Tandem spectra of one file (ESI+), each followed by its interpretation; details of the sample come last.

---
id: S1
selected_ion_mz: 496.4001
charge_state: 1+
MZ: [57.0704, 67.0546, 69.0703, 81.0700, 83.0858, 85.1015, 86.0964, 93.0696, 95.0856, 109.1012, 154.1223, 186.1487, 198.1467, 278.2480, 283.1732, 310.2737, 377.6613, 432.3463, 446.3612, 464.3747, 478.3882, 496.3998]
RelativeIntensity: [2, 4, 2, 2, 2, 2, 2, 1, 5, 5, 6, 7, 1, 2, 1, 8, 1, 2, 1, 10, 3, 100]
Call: Ion formula C29H54NO5+; adduct and structure open. Estimated probability 0.96. RT 6.0 min.

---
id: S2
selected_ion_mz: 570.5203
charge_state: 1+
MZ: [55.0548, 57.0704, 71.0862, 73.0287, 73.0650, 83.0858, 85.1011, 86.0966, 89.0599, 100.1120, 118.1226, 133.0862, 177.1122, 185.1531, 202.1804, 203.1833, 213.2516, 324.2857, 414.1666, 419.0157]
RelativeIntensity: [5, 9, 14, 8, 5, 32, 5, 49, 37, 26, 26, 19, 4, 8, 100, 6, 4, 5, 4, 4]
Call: Ion formula C36H69NNaO2+; adduct and structure open. This ion alone may not settle the call. Estimated probability 0.96. RT 6.0 min.

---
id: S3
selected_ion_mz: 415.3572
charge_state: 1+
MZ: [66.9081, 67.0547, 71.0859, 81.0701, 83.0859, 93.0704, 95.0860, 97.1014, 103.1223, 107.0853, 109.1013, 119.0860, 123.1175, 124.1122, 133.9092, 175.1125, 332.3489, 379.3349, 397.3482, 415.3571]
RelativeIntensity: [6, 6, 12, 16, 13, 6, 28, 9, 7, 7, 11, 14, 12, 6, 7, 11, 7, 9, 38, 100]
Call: Peaks explained: 397.3482 C28H45O+, 95.0860 C7H11+, 81.0701 C6H9+. Ion formula C28H47O2+; adduct and structure open. Class: Steroids and steroid derivatives. Estimated probability 1.00. RT 6.1 min.

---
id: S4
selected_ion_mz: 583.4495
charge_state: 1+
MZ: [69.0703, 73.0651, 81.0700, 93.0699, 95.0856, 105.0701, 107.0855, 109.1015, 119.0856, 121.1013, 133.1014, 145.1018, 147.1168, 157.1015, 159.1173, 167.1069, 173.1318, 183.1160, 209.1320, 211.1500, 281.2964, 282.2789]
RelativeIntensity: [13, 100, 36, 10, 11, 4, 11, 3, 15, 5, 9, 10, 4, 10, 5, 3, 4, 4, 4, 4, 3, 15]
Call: Ion formula C41H59O2+; adduct and structure open. Class: Prenol lipids. Estimated probability 0.94. RT 6.9 min.

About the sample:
Source given for the study: environmental samples
Instrument: Q Exactive
Study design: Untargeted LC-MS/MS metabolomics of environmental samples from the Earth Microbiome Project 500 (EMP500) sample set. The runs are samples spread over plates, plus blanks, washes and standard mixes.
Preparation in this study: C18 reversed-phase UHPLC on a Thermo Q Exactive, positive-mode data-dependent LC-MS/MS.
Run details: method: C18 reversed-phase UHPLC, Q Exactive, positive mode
Dataset: EMP 500 Metabolomics
Keywords: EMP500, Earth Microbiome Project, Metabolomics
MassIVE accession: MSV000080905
